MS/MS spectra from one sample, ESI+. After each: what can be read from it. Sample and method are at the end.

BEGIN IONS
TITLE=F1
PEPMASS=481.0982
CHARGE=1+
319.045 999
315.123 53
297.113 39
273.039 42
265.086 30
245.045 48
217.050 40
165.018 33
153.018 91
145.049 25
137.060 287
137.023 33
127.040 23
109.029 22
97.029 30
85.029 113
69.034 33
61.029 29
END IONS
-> C21H20O13, [M+H]+: Myricetin-3-O-galactoside or an isomer (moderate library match). O=c1c(OC2OC(CO)C(O)C(O)C2O)c(-c2cc(O)c(O)c(O)c2)oc2cc(O)cc(O)c12. Compound class: Phenylpropanoids and polyketides / Flavonoids. Collision energy 27.5.
Assigned peaks: 61.029 C2H5O2+ | 69.034 C4H5O+ | 85.029 C4H5O2+ | 97.029 C5H5O2+ | 109.029 C6H5O2+ | 127.040 C6H7O3+ | 137.023 C7H5O3+ | 145.049 C6H9O4+ | 153.018 C7H5O4+ | 165.018 C8H5O4+ | 217.050 C12H9O4+ | 245.045 C13H9O5+ | 273.039 C14H9O6+ | 319.045 C15H11O8+ (loss of C6H10O5)

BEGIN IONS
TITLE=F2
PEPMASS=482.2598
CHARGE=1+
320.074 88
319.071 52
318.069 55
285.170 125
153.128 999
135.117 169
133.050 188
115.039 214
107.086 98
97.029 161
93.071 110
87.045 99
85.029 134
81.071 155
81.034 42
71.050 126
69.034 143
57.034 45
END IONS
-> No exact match. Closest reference: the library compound, CC(O)C=CC1C(C)CC(OC2OC(COC3OCC(O)(CO)C3O)C(O)C(O)C2O)CC1(C)C ([M+NH4]+ 524.3065), shifted by -42.0470 (-C3H6). 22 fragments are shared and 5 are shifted. Likely C21H36O11, observed as [M+NH4]+. The link is tentative. Collision energy 27.5.
Assigned peaks: 57.034 C3H5O+ | 69.034 C4H5O+ | 81.071 C6H9+ | 85.029 C4H5O2+ | 87.045 C4H7O2+ | 93.071 C7H9+ | 97.029 C5H5O2+ | 107.086 C8H11+ | 115.039 C5H7O3+ | 133.050 C5H9O4+ | 135.117 C10H15+ | 153.128 C10H17O+ | 285.170 C15H25O5+ (loss of C6H15NO6)

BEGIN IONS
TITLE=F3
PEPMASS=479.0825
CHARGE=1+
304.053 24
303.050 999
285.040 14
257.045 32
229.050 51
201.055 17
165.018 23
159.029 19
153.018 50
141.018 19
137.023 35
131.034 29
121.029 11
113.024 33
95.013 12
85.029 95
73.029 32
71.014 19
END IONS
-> Putatively Quercetin-3-O-glucuronide (C21H18O13, [M+H]+): Oc1cc(-c2oc3cc(O)cc(O)c3c(=O)c2OC2OC(C(=O)O)C(O)C(O)C2O)ccc1O Stereochemistry is not determined. Class: Phenylpropanoids and polyketides > Flavonoids. Collision energy 27.5.
Assigned peaks: 71.014 C3H3O2+ | 73.029 C3H5O2+ | 85.029 C4H5O2+ | 95.013 C5H3O2+ | 113.024 C5H5O3+ | 121.029 C7H5O2+ | 137.023 C7H5O3+ | 141.018 C6H5O4+ | 153.018 C7H5O4+ | 165.018 C8H5O4+ | 201.055 C12H9O3+ | 229.050 C13H9O4+ | 257.045 C14H9O5+ | 285.040 C15H9O6+ (loss of C6H10O7) | 303.050 C15H11O7+ (loss of C6H8O6)

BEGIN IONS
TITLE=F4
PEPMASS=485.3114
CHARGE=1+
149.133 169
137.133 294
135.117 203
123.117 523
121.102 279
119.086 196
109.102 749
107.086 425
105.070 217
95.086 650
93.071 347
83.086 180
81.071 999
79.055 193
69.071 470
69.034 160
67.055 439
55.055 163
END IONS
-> Tentative composition C26H45O8+. Estimated probability 0.81. Collision energy 27.5.
Assigned peaks: 55.055 C4H7+ | 67.055 C5H7+ | 69.034 C4H5O+ | 69.071 C5H9+ | 79.055 C6H7+ | 81.071 C6H9+ | 83.086 C6H11+ | 93.071 C7H9+ | 95.086 C7H11+ | 105.070 C8H9+ | 107.086 C8H11+ | 109.102 C8H13+ | 119.086 C9H11+ | 121.102 C9H13+ | 123.117 C9H15+ | 135.117 C10H15+ | 137.133 C10H17+ | 149.133 C11H17+

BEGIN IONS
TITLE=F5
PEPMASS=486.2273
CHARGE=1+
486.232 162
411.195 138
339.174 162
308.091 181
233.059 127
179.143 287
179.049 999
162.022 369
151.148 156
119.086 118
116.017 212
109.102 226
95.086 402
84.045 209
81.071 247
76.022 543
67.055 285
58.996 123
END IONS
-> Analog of *NC(CCC(=O)NC(CS)C(=O)NCC(=O)O)C(=O)O with * = one 10:2 alkyl chain; mass difference +42.0106, +C2H2O. (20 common, 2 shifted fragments) So [M+H]+ of C22H35N3O7S. The formula is firmer than the structure. Collision energy 27.5.
Assigned peaks: 67.055 C5H7+ | 76.022 C2H6NS+ | 81.071 C6H9+ | 84.045 C4H6NO+ | 95.086 C7H11+ | 109.102 C8H13+ | 116.017 C4H6NOS+ | 162.022 C5H8NO3S+ | 179.143 C12H19O+ | 233.059 C8H13N2O4S+ | 308.091 C10H18N3O6S+ (loss of C12H18O) | 486.232 C22H36N3O7S+ precursor

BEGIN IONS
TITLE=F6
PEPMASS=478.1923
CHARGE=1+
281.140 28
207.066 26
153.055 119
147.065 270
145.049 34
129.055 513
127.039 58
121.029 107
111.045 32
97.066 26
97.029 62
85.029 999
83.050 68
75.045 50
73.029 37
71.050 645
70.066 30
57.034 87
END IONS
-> C20H28O12, [M+NH4]+, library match (level 2). SMILES c1cccc(OC2OC(CO)C(O)C(O)C2OC2OC(C)C(O)C(O)C2O)c1C(=O)OC Isomers are not excluded. Class: Organic oxygen compounds > Organooxygen compounds. Collision energy 27.5.
Assigned peaks: 57.034 C3H5O+ | 71.050 C4H7O+ | 73.029 C3H5O2+ | 75.045 C3H7O2+ | 83.050 C5H7O+ | 85.029 C4H5O2+ | 97.029 C5H5O2+ | 111.045 C6H7O2+ | 121.029 C7H5O2+ | 127.039 C6H7O3+ | 129.055 C6H9O3+ | 145.049 C6H9O4+ | 147.065 C6H11O4+ | 153.055 C8H9O3+

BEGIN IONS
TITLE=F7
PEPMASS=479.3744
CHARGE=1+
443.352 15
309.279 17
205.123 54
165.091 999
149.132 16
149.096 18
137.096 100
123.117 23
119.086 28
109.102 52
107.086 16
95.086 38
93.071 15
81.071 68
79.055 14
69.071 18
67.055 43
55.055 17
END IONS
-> Ion formula C29H51O5+; adduct and structure open. Class: Prenol lipids. Estimated probability 1.00. Collision energy 27.5.
Assigned peaks: 67.055 C5H7+ | 81.071 C6H9+ | 109.102 C8H13+ | 137.096 C9H13O+ | 165.091 C10H13O2+ | 205.123 C13H17O2+

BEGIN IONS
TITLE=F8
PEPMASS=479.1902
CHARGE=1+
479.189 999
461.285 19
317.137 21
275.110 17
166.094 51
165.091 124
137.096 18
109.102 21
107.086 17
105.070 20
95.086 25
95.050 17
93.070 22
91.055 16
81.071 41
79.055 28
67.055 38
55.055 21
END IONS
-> Likely formula C22H32O10 ([M+Na]+, ion C22H32NaO10+). Estimated probability 0.95. Collision energy 27.5.
Assigned peaks: 55.055 C4H7+ | 67.055 C5H7+ | 79.055 C6H7+ | 81.071 C6H9+ | 91.055 C7H7+ | 93.070 C7H9+ | 95.050 C6H7O+ | 95.086 C7H11+ | 105.070 C8H9+ | 107.086 C8H11+ | 109.102 C8H13+ | 137.096 C9H13O+ | 165.091 C10H13O2+ | 275.110 C10H20NaO7+ | 317.137 C16H22NaO5+ (loss of C6H10O5) | 479.189 C22H32NaO10+ precursor

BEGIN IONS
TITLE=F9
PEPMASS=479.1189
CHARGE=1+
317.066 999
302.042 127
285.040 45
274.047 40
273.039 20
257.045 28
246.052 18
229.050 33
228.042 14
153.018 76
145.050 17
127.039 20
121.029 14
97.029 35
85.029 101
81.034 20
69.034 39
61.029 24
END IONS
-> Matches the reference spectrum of Isorhamnetin-3-O-glucoside. Formula C22H22O12, ion [M+H]+, structure COc1cc(-c2oc3cc(O)cc(O)c3c(=O)c2OC2OC(CO)C(O)C(O)C2O)ccc1O. A positional isomer or stereoisomer could give the same spectrum. (Phenylpropanoids and polyketides / Flavonoids). Collision energy 27.5.
Assigned peaks: 61.029 C2H5O2+ | 69.034 C4H5O+ | 81.034 C5H5O+ | 85.029 C4H5O2+ | 97.029 C5H5O2+ | 121.029 C7H5O2+ | 127.039 C6H7O3+ | 145.050 C6H9O4+ | 153.018 C7H5O4+ | 229.050 C13H9O4+ | 257.045 C14H9O5+ | 273.039 C14H9O6+ | 285.040 C15H9O6+ (loss of C7H14O6) | 302.042 C15H10O7+• | 317.066 C16H13O7+ (loss of C6H10O5)

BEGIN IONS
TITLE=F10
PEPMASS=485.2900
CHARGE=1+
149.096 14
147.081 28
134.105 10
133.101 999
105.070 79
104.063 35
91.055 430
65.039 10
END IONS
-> Level 3: C29H40O6 | [M+H]+ | c1(CCC)ccc(C2OC(C(O)CO)C3OC(c4ccc(CCC)cc4)OC(CCC)C3O2)cc1 or isomer. Belongs to Benzenoids > Benzene and substituted derivatives. Collision energy 27.5.
Assigned peaks: 91.055 C7H7+ | 105.070 C8H9+ | 133.101 C10H13+ | 147.081 C10H11O+ | 149.096 C10H13O+

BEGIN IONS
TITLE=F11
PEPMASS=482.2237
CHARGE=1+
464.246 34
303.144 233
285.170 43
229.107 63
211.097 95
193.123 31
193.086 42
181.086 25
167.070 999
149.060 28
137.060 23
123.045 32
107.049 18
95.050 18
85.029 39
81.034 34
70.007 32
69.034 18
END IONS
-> Likely formula C20H32O12 ([M+NH4]+, ion C20H36NO12+). Estimated probability 0.98. Collision energy 27.5.
Assigned peaks: 167.070 C9H11O3+ | 193.086 C11H13O3+ | 211.097 C11H15O4+ | 229.107 C11H17O5+ | 285.170 C15H25O5+ (loss of C5H11NO7) | 303.144 C14H23O7+ (loss of C6H13NO5)

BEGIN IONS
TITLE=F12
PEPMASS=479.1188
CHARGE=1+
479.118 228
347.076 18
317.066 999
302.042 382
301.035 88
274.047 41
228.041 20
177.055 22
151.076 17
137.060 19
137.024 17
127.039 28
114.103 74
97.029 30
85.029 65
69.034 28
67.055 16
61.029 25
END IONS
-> Ion formula C22H23O12+; adduct and structure open. Class: Flavonoids. Estimated probability 1.00. Collision energy 27.5.
Assigned peaks: 85.029 C4H5O2+ | 301.035 C15H9O7+ (loss of C7H14O5) | 302.042 C15H10O7+• | 317.066 C16H13O7+ (loss of C6H10O5) | 479.118 C22H23O12+ precursor

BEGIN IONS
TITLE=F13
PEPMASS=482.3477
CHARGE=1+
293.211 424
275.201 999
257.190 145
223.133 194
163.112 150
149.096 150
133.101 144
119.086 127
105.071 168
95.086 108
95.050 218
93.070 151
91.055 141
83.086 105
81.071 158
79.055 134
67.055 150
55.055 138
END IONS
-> Ion formula C27H48NO6+; adduct and structure open. Estimated probability 0.96. Collision energy 27.5.
Assigned peaks: 55.055 C4H7+ | 67.055 C5H7+ | 79.055 C6H7+ | 81.071 C6H9+ | 83.086 C6H11+ | 91.055 C7H7+ | 93.070 C7H9+ | 95.050 C6H7O+ | 95.086 C7H11+ | 105.071 C8H9+ | 119.086 C9H11+ | 133.101 C10H13+ | 149.096 C10H13O+ | 163.112 C11H15O+ | 223.133 C13H19O3+ | 257.190 C18H25O+ | 275.201 C18H27O2+ | 293.211 C18H29O3+ (loss of C9H19NO3)

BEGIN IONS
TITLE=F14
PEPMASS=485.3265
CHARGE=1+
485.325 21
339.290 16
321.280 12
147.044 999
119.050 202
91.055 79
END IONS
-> Ion formula C30H45O5+; adduct and structure open. Estimated probability 0.99. Collision energy 27.5.
Assigned peaks: 91.055 C7H7+ | 119.050 C8H7O+ | 147.044 C9H7O2+ | 485.325 C30H45O5+ precursor

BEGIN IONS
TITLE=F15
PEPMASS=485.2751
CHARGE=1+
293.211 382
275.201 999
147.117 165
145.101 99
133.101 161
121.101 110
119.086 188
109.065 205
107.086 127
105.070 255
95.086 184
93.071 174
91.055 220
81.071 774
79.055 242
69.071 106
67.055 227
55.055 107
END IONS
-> Ion formula C25H41O9+; adduct and structure open. Estimated probability 0.96. Collision energy 27.5.
Assigned peaks: 55.055 C4H7+ | 67.055 C5H7+ | 69.071 C5H9+ | 79.055 C6H7+ | 81.071 C6H9+ | 91.055 C7H7+ | 93.071 C7H9+ | 95.086 C7H11+ | 105.070 C8H9+ | 107.086 C8H11+ | 109.065 C7H9O+ | 119.086 C9H11+ | 121.101 C9H13+ | 133.101 C10H13+ | 145.101 C11H13+ | 147.117 C11H15+ | 275.201 C18H27O2+ | 293.211 C18H29O3+ (loss of C7H12O6)

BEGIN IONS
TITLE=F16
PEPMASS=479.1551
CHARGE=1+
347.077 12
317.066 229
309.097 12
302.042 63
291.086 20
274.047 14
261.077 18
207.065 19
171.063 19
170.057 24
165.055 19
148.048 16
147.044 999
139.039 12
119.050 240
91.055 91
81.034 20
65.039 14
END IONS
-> Ion formula C23H27O11+; adduct and structure open. Class: Cinnamic acids and derivatives. Estimated probability 0.97. Collision energy 27.5.
Assigned peaks: 91.055 C7H7+ | 119.050 C8H7O+ | 147.044 C9H7O2+ | 317.066 C16H13O7+ (loss of C7H14O4)

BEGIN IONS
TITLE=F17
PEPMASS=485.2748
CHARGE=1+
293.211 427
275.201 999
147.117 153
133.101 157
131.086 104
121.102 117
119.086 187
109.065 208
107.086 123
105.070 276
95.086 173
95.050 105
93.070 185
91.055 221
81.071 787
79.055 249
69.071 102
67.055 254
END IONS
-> Ion formula C25H41O9+; adduct and structure open. Estimated probability 0.96. Collision energy 27.5.
Assigned peaks: 67.055 C5H7+ | 69.071 C5H9+ | 79.055 C6H7+ | 81.071 C6H9+ | 91.055 C7H7+ | 93.070 C7H9+ | 95.050 C6H7O+ | 95.086 C7H11+ | 105.070 C8H9+ | 107.086 C8H11+ | 109.065 C7H9O+ | 119.086 C9H11+ | 121.102 C9H13+ | 131.086 C10H11+ | 133.101 C10H13+ | 147.117 C11H15+ | 275.201 C18H27O2+ | 293.211 C18H29O3+ (loss of C7H12O6)

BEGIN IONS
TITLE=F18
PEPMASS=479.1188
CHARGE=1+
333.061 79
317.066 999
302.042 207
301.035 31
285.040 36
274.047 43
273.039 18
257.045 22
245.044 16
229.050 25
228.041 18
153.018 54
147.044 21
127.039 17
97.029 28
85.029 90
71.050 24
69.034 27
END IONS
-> Isorhamnetin-3-O-glucoside, C22H22O12, [M+H]+, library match (level 2). SMILES COc1cc(-c2oc3cc(O)cc(O)c3c(=O)c2OC2OC(CO)C(O)C(O)C2O)ccc1O Isomers are not excluded. Compound class: Phenylpropanoids and polyketides > Flavonoids. Collision energy 27.5.
Assigned peaks: 69.034 C4H5O+ | 71.050 C4H7O+ | 85.029 C4H5O2+ | 97.029 C5H5O2+ | 127.039 C6H7O3+ | 153.018 C7H5O4+ | 229.050 C13H9O4+ | 257.045 C14H9O5+ | 273.039 C14H9O6+ | 285.040 C15H9O6+ (loss of C7H14O6) | 302.042 C15H10O7+• | 317.066 C16H13O7+ (loss of C6H10O5)

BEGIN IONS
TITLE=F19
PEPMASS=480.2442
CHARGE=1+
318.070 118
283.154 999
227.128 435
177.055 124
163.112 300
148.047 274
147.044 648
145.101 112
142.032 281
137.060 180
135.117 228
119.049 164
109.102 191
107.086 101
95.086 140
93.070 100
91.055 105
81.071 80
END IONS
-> Likely formula C21H34O11 ([M+NH4]+, ion C21H38NO11+). Estimated probability 0.90. Collision energy 27.5.
Assigned peaks: 81.071 C6H9+ | 91.055 C7H7+ | 93.070 C7H9+ | 95.086 C7H11+ | 107.086 C8H11+ | 109.102 C8H13+ | 119.049 C8H7O+ | 135.117 C10H15+ | 137.060 C8H9O2+ | 145.101 C11H13+ | 147.044 C9H7O2+ | 163.112 C11H15O+ | 177.055 C10H9O3+ | 227.128 C12H19O4+ | 283.154 C15H23O5+ (loss of C6H15NO6)

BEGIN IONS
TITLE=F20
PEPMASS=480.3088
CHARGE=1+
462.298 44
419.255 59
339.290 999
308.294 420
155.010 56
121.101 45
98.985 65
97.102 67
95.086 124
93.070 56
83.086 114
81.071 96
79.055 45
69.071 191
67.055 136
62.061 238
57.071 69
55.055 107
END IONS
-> LPE 18:1, C23H46NO7P, [M+H]+; lysophosphatidylethanolamine by its class-specific fragments. Double-bond position and branching are not determined. Collision energy 27.5.
Assigned peaks: 55.055 C4H7+ | 57.071 C4H9+ | 62.061 C2H8NO+ | 67.055 C5H7+ | 69.071 C5H9+ | 79.055 C6H7+ | 81.071 C6H9+ | 83.086 C6H11+ | 93.070 C7H9+ | 95.086 C7H11+ | 97.102 C7H13+ | 98.985 H4O4P+ | 121.101 C9H13+ | 155.010 C3H8O5P+ | 308.294 C20H38NO+ (loss of C3H9O6P) | 339.290 C21H39O3+ (loss of C2H8NO4P) | 462.298 C23H45NO6P+ (loss of H2O)

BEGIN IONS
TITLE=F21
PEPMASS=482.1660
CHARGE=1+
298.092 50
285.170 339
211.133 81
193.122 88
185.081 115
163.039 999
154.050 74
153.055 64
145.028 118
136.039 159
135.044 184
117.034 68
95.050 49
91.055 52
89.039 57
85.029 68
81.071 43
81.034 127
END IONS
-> Best formula C22H24O11 as [M+NH4]+; not identified further. Collision energy 27.5.
Assigned peaks: 81.034 C5H5O+ | 81.071 C6H9+ | 85.029 C4H5O2+ | 89.039 C7H5+ | 91.055 C7H7+ | 95.050 C6H7O+ | 117.034 C8H5O+ | 135.044 C8H7O2+ | 145.028 C9H5O2+ | 153.055 C8H9O3+ | 154.050 C7H8NO3+ | 163.039 C9H7O3+ | 185.081 C9H13O4+ | 193.122 C12H17O2+ | 211.133 C12H19O3+ | 298.092 C13H16NO7+ (loss of C9H12O4)

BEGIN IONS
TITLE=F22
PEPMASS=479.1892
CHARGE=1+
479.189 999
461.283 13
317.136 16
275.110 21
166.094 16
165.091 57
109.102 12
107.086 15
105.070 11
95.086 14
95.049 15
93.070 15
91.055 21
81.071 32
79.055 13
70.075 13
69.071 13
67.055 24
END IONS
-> Likely formula C22H32O10 ([M+Na]+, ion C22H32NaO10+). Estimated probability 0.94. Collision energy 27.5.
Assigned peaks: 67.055 C5H7+ | 69.071 C5H9+ | 79.055 C6H7+ | 81.071 C6H9+ | 91.055 C7H7+ | 93.070 C7H9+ | 95.049 C6H7O+ | 95.086 C7H11+ | 105.070 C8H9+ | 107.086 C8H11+ | 109.102 C8H13+ | 165.091 C10H13O2+ | 275.110 C10H20NaO7+ | 317.136 C16H22NaO5+ (loss of C6H10O5) | 479.189 C22H32NaO10+ precursor

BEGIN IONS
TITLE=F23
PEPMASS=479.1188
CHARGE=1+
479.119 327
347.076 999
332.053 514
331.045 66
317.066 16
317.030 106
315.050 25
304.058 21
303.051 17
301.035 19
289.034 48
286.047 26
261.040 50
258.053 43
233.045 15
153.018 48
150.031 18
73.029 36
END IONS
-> Ion formula C22H23O12+; adduct and structure open. Class: Flavonoids. Estimated probability 0.99. Collision energy 27.5.
Assigned peaks: 153.018 C7H5O4+ | 261.040 C13H9O6+ | 289.034 C14H9O7+ (loss of C8H14O5) | 317.030 C15H9O8+ (loss of C7H14O4) | 331.045 C16H11O8+ (loss of C6H12O4) | 332.053 C16H12O8+• | 347.076 C17H15O8+ (loss of C5H8O4) | 479.119 C22H23O12+ precursor

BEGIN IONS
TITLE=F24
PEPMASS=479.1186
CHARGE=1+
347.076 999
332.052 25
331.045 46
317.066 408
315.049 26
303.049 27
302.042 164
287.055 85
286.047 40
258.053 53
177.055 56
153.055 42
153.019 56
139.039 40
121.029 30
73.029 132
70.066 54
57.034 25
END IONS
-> Level 3: related to the [M+H]+ ion of Qercetin3'-glucoside, O=c1c(O)c(-c2ccc(O)c(OC3OC(CO)C(O)C(O)C3O)c2)oc2cc(O)cc(O)c12, with +CH2 (+14.0157 Da). (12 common, 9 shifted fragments) Formula C22H22O12, [M+H]+. The formula is firmer than the structure. Collision energy 27.5.
Assigned peaks: 57.034 C3H5O+ | 73.029 C3H5O2+ | 153.019 C7H5O4+ | 287.055 C15H11O6+ (loss of C7H12O6) | 317.066 C16H13O7+ (loss of C6H10O5) | 331.045 C16H11O8+ (loss of C6H12O4) | 347.076 C17H15O8+ (loss of C5H8O4)

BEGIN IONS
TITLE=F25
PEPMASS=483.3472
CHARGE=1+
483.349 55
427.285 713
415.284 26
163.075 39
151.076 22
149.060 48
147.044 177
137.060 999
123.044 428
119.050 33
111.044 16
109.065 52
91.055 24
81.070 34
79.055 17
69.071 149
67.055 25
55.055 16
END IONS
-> Ion formula C31H47O4+; adduct and structure open. Class: Phenols. Estimated probability 1.00. Collision energy 27.5.
Assigned peaks: 69.071 C5H9+ | 109.065 C7H9O+ | 123.044 C7H7O2+ | 137.060 C8H9O2+ | 147.044 C9H7O2+ | 149.060 C9H9O2+ | 427.285 C27H39O4+ (loss of C4H8) | 483.349 C31H47O4+ precursor

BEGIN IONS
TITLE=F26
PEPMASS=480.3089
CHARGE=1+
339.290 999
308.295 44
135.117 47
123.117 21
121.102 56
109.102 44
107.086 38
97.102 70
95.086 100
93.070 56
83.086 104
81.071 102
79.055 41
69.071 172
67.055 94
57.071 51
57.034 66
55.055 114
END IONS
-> lysophosphatidylethanolamine; LPE 18:1; C23H46NO7P; [M+H]+. The chain is known only by its carbons and double bonds. Collision energy 27.5.
Assigned peaks: 55.055 C4H7+ | 57.034 C3H5O+ | 57.071 C4H9+ | 67.055 C5H7+ | 69.071 C5H9+ | 79.055 C6H7+ | 81.071 C6H9+ | 83.086 C6H11+ | 93.070 C7H9+ | 95.086 C7H11+ | 97.102 C7H13+ | 109.102 C8H13+ | 121.102 C9H13+ | 135.117 C10H15+ | 308.295 C20H38NO+ (loss of C3H9O6P) | 339.290 C21H39O3+ (loss of C2H8NO4P)

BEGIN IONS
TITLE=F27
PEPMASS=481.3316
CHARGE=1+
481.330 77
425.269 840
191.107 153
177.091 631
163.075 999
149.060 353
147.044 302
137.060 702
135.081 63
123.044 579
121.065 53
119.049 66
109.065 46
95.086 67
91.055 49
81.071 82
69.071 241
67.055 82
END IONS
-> Ion formula C31H45O4+; adduct and structure open. Class: Phenols. Estimated probability 0.99. Collision energy 27.5.
Assigned peaks: 67.055 C5H7+ | 69.071 C5H9+ | 81.071 C6H9+ | 91.055 C7H7+ | 95.086 C7H11+ | 109.065 C7H9O+ | 119.049 C8H7O+ | 121.065 C8H9O+ | 123.044 C7H7O2+ | 135.081 C9H11O+ | 137.060 C8H9O2+ | 147.044 C9H7O2+ | 149.060 C9H9O2+ | 163.075 C10H11O2+ | 177.091 C11H13O2+ | 191.107 C12H15O2+ | 425.269 C27H37O4+ (loss of C4H8) | 481.330 C31H45O4+ precursor

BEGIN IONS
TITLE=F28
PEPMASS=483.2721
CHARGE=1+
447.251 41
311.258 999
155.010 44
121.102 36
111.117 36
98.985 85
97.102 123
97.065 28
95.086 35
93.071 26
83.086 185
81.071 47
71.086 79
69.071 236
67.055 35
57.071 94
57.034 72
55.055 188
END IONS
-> Likely formula C22H43O9P ([M+H]+, ion C22H44O9P+). Class: Glycerophospholipids. Estimated probability 0.98. Collision energy 27.5.
Assigned peaks: 55.055 C4H7+ | 57.034 C3H5O+ | 57.071 C4H9+ | 69.071 C5H9+ | 71.086 C5H11+ | 81.071 C6H9+ | 83.086 C6H11+ | 97.102 C7H13+ | 98.985 H4O4P+ | 155.010 C3H8O5P+ | 311.258 C19H35O3+ (loss of C3H9O6P) | 447.251 C22H40O7P+ (loss of 2 H2O)

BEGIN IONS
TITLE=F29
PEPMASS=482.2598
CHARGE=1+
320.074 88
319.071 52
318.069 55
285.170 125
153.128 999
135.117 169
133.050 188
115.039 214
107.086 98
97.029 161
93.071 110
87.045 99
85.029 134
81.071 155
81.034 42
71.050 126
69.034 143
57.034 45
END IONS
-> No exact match. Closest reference: a known compound, CC(O)C=CC1C(C)CC(OC2OC(COC3OCC(O)(CO)C3O)C(O)C(O)C2O)CC1(C)C ([M+NH4]+ 524.3065), shifted by -42.0470 (-C3H6). 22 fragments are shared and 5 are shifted. Formula C21H36O11, [M+NH4]+. The link is tentative. Collision energy 27.5.
Assigned peaks: 57.034 C3H5O+ | 69.034 C4H5O+ | 81.071 C6H9+ | 85.029 C4H5O2+ | 87.045 C4H7O2+ | 93.071 C7H9+ | 97.029 C5H5O2+ | 107.086 C8H11+ | 115.039 C5H7O3+ | 133.050 C5H9O4+ | 135.117 C10H15+ | 153.128 C10H17O+ | 285.170 C15H25O5+ (loss of C6H15NO6)

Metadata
Species named by the depositors: Macadamia ternifolia
Acquired on: Q Exactive
Title: Reference metabolome of Macadamia ternifolia, several tissues, redundant spectra removed
